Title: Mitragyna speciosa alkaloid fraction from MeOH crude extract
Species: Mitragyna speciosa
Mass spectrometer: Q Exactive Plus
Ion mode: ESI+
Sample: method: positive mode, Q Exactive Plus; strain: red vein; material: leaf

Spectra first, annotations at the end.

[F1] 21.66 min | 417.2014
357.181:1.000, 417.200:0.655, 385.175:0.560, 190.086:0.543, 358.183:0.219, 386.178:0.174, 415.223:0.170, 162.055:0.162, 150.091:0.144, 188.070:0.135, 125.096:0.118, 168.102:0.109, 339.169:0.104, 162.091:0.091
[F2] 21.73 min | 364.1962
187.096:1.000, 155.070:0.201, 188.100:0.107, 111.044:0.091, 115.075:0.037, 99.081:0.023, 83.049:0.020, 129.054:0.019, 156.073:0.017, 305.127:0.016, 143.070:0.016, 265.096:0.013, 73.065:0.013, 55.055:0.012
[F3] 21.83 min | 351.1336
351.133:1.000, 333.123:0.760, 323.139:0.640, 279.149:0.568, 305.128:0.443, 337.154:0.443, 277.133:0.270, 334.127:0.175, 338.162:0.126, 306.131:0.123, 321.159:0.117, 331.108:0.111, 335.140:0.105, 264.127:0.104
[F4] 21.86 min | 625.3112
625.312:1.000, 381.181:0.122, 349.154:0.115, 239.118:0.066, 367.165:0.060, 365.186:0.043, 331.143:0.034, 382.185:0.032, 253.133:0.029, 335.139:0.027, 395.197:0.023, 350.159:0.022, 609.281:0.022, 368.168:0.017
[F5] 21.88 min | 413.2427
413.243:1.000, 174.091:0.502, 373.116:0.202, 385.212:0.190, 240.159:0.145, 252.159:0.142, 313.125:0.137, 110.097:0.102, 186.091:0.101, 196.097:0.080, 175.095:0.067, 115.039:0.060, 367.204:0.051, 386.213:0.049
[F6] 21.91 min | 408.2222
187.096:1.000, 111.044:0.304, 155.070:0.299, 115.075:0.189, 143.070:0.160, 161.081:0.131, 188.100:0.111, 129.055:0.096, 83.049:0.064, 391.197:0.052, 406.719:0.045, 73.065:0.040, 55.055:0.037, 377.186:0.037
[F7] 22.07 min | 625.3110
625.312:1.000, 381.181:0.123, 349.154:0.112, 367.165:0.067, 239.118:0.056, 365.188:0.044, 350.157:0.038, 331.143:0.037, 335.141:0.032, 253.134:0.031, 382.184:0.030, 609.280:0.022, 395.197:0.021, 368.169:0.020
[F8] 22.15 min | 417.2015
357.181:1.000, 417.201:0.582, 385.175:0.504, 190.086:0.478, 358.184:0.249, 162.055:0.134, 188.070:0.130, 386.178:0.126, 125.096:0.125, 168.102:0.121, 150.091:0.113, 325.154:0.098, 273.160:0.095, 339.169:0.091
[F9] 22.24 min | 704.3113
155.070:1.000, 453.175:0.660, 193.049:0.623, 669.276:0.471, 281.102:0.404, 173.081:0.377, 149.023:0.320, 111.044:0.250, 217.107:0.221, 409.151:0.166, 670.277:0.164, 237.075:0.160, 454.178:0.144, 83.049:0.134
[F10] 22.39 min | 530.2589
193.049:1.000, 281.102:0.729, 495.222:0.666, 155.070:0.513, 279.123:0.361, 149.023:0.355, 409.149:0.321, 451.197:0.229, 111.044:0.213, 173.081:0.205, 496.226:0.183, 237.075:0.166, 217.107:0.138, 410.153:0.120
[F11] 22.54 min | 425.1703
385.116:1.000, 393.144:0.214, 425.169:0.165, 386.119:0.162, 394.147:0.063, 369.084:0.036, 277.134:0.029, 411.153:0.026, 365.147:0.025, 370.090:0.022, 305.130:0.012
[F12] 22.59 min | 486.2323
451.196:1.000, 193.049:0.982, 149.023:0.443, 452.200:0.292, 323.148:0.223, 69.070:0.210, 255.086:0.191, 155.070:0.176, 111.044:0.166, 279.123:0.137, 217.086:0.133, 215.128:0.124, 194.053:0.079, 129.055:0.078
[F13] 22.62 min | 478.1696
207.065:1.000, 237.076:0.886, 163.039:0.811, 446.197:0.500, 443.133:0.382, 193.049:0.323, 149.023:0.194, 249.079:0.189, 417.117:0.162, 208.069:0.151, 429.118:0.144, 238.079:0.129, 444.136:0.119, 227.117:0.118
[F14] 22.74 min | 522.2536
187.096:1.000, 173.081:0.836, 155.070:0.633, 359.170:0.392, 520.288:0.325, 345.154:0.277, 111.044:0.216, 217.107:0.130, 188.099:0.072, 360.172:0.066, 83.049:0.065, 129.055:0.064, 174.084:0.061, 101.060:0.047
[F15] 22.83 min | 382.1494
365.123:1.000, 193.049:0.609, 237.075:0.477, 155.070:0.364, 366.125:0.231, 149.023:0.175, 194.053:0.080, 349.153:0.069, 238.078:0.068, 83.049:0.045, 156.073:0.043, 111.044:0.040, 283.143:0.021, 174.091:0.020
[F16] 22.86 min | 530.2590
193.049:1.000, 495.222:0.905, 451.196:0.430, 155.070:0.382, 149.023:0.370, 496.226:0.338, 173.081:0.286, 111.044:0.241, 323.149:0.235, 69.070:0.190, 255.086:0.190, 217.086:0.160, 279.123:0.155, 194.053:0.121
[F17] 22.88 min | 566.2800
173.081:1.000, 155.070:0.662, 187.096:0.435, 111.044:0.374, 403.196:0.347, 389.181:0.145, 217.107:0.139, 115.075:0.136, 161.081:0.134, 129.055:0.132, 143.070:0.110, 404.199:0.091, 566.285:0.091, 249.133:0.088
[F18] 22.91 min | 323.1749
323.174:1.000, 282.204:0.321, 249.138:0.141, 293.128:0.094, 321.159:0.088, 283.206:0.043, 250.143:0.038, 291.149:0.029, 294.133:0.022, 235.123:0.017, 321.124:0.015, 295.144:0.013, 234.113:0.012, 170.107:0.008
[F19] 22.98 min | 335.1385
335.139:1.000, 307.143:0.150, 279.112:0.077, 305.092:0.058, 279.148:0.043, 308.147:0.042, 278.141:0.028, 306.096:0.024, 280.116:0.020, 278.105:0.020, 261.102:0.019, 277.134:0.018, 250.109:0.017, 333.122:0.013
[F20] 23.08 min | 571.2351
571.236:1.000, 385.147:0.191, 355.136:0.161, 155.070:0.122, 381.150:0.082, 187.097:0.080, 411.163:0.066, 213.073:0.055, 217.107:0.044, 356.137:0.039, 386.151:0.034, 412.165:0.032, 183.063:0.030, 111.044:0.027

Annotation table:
F1 (417.2014): Likely formula C22H28N2O6 ([M+H]+, ion C22H29N2O6+). Confidence 1.00.
Peaks: 417.200 = C22H29N2O6+ precursor | 385.175 = C21H25N2O5+ | 357.181 = C20H25N2O4+ | 339.169 = C20H23N2O3+ | 190.086 = C11H12NO2+ | 188.070 = C11H10NO2+ | 168.102 = C9H14NO2+ | 162.091 = C10H12NO+ | 162.055 = C9H8NO2+ | 150.091 = C9H12NO+ | 125.096 = C8H13O+
F2 (364.1962): Likely formula C16H26O8 ([M+NH4]+, ion C16H30NO8+). Confidence 0.90.
Peaks: 187.096 = C9H15O4+ | 155.070 = C8H11O3+ | 111.044 = C6H7O2+
Chance of each structure for C16H26O8 [M+NH4]+: COC(=O)CCCCC(=O)OCCOC(=O)CCCCC(=O)OC (in silico), p=13% | COC(=O)CCCCC(=O)COCOC(=O)CCCCC(=O)OC, p=5% | something else, p=82%
F3 (351.1336): Likely formula C20H18N2O4 ([M+H]+, ion C20H19N2O4+). Confidence 0.73.
Peaks: 351.133 = C20H19N2O4+ precursor | 333.123 = C20H17N2O3+ | 323.139 = C19H19N2O3+ | 305.128 = C19H17N2O2+ | 279.149 = C18H19N2O+ | 277.133 = C18H17N2O+ | 264.127 = C17H16N2O+•
F4 (625.3112): No confident match or formula.
F5 (413.2427): Likely formula C24H32N2O4 ([M+H]+, ion C24H33N2O4+).
Peaks: 413.243 = C24H33N2O4+ precursor | 385.212 = C22H29N2O4+ | 367.204 = C22H27N2O3+ | 252.159 = C14H22NO3+ | 240.159 = C13H22NO3+ | 196.097 = C10H14NO3+ | 186.091 = C12H12NO+ | 174.091 = C11H12NO+ | 115.039 = C5H7O3+ | 110.097 = C7H12N+
F6 (408.2222): Likely formula C18H30O9 ([M+NH4]+, ion C18H34NO9+). Likely class: Carboxylic acids and derivatives.
Peaks: 391.197 = C18H31O9+ | 187.096 = C9H15O4+ | 161.081 = C7H13O4+ | 155.070 = C8H11O3+ | 143.070 = C7H11O3+ | 129.055 = C6H9O3+ | 115.075 = C6H11O2+ | 111.044 = C6H7O2+ | 83.049 = C5H7O+ | 73.065 = C4H9O+
Chance of each structure for C18H30O9 [M+NH4]+: COC(=O)CCCCC(=O)OCCOCCOC(=O)CCCCC(=O)OC (in silico), p=16% | CCCC(C(=O)OC)C(=O)OCCOCCOC(=O)C(CCC)C(=O)OC, p=5% | COC(=O)C(C(=O)OCCOCCOC(=O)C(C(=O)OC)C(C)C)C(C)C, p=5% | something else, p=74%
F7 (625.3110): No confident match or formula.
F8 (417.2015): Likely formula C22H28N2O6 ([M+H]+, ion C22H29N2O6+).
Peaks: 417.201 = C22H29N2O6+ precursor | 385.175 = C21H25N2O5+ | 357.181 = C20H25N2O4+ | 339.169 = C20H23N2O3+ | 325.154 = C19H21N2O3+ | 273.160 = C16H21N2O2+ | 190.086 = C11H12NO2+ | 188.070 = C11H10NO2+ | 168.102 = C9H14NO2+ | 162.055 = C9H8NO2+ | 150.091 = C9H12NO+ | 125.096 = C8H13O+
F9 (704.3113): Likely formula C32H46O16 ([M+NH4]+, ion C32H50NO16+). Confidence 0.93.
Peaks: 669.276 = C32H45O15+ | 453.175 = C22H29O10+ | 409.151 = C20H25O9+ | 281.102 = C14H17O6+ | 237.075 = C12H13O5+ | 217.107 = C10H17O5+ | 193.049 = C10H9O4+ | 173.081 = C8H13O4+ | 155.070 = C8H11O3+ | 149.023 = C8H5O3+ | 111.044 = C6H7O2+ | 83.049 = C5H7O+
F10 (530.2589): Likely formula C25H36O11 ([M+NH4]+, ion C25H40NO11+).
Peaks: 495.222 = C25H35O10+ | 451.197 = C23H31O9+ | 281.102 = C14H17O6+ | 279.123 = C15H19O5+ | 237.075 = C12H13O5+ | 217.107 = C10H17O5+ | 193.049 = C10H9O4+ | 173.081 = C8H13O4+ | 155.070 = C8H11O3+ | 149.023 = C8H5O3+ | 111.044 = C6H7O2+
F11 (425.1703): Unassigned.
F12 (486.2323): Likely formula C23H32O10 ([M+NH4]+, ion C23H36NO10+).
Peaks: 451.196 = C23H31O9+ | 323.148 = C17H23O6+ | 279.123 = C15H19O5+ | 255.086 = C12H15O6+ | 217.086 = C13H13O3+ | 215.128 = C11H19O4+ | 193.049 = C10H9O4+ | 155.070 = C8H11O3+ | 149.023 = C8H5O3+ | 129.055 = C6H9O3+ | 111.044 = C6H7O2+ | 69.070 = C5H9+
F13 (478.1696): Likely formula C23H24O10 ([M+NH4]+, ion C23H28NO10+).
Peaks: 443.133 = C23H23O9+ | 429.118 = C22H21O9+ | 417.117 = C21H21O9+ | 249.079 = C16H11NO2+• | 237.076 = C12H13O5+ | 207.065 = C11H11O4+ | 193.049 = C10H9O4+ | 163.039 = C9H7O3+ | 149.023 = C8H5O3+
F14 (522.2536): Likely formula C23H36O12 ([M+NH4]+, ion C23H40NO12+). Likely class: Carboxylic acids and derivatives.
Peaks: 359.170 = C17H27O8+ | 345.154 = C16H25O8+ | 217.107 = C10H17O5+ | 187.096 = C9H15O4+ | 173.081 = C8H13O4+ | 155.070 = C8H11O3+ | 129.055 = C6H9O3+ | 111.044 = C6H7O2+ | 101.060 = C5H9O2+ | 83.049 = C5H7O+
F15 (382.1494): Likely formula C18H20O8 ([M+NH4]+, ion C18H24NO8+). Likely class: Carboxylic acids and derivatives. Confidence 0.92.
Peaks: 365.123 = C18H21O8+ | 237.075 = C12H13O5+ | 193.049 = C10H9O4+ | 155.070 = C8H11O3+ | 149.023 = C8H5O3+ | 111.044 = C6H7O2+ | 83.049 = C5H7O+
Chance of each structure for C18H20O8 [M+NH4]+: O=C1CCCCC(=O)OCCOC(=O)c2cccc(c2)C(=O)OCCO1, p=15% | O=C1CCCCC(=O)OCCOC(=O)c2ccccc2C(=O)OCCO1 (in silico), p=5% | O=C1CCCCC(=O)OCCOC(=O)c2ccc(cc2)C(=O)OCCO1 (in silico), p=3% | something else, p=77%
F16 (530.2590): Likely formula C25H36O11 ([M+NH4]+, ion C25H40NO11+).
Peaks: 495.222 = C25H35O10+ | 451.196 = C23H31O9+ | 323.149 = C17H23O6+ | 279.123 = C15H19O5+ | 255.086 = C12H15O6+ | 217.086 = C13H13O3+ | 193.049 = C10H9O4+ | 173.081 = C8H13O4+ | 155.070 = C8H11O3+ | 149.023 = C8H5O3+ | 111.044 = C6H7O2+ | 69.070 = C5H9+
F17 (566.2800): Likely formula C25H40O13 ([M+NH4]+, ion C25H44NO13+). Confidence 0.94.
Peaks: 566.285 = C25H44NO13+ precursor | 403.196 = C19H31O9+ | 389.181 = C18H29O9+ | 249.133 = C11H21O6+ | 217.107 = C10H17O5+ | 187.096 = C9H15O4+ | 173.081 = C8H13O4+ | 161.081 = C7H13O4+ | 155.070 = C8H11O3+ | 143.070 = C7H11O3+ | 129.055 = C6H9O3+ | 115.075 = C6H11O2+ | 111.044 = C6H7O2+
F18 (323.1749): Not annotated.
F19 (335.1385): Likely formula C20H18N2O3 ([M+H]+, ion C20H19N2O3+).
Peaks: 335.139 = C20H19N2O3+ precursor | 307.143 = C19H19N2O2+ | 305.092 = C18H13N2O3+ | 279.148 = C18H19N2O+ | 279.112 = C17H15N2O2+ | 278.141 = C18H18N2O+• | 278.105 = C17H14N2O2+• | 277.134 = C18H17N2O+ | 261.102 = C17H13N2O+
F20 (571.2351): Likely formula C25H40O13 ([M+Na]+, ion C25H40NaO13+). Confidence 0.96.
Peaks: 571.236 = C25H40NaO13+ precursor | 385.147 = C16H26NaO9+ | 381.150 = C17H26NaO8+ | 355.136 = C15H24NaO8+ | 217.107 = C10H17O5+ | 213.073 = C8H14NaO5+ | 187.097 = C9H15O4+ | 183.063 = C7H12NaO4+ | 155.070 = C8H11O3+ | 111.044 = C6H7O2+
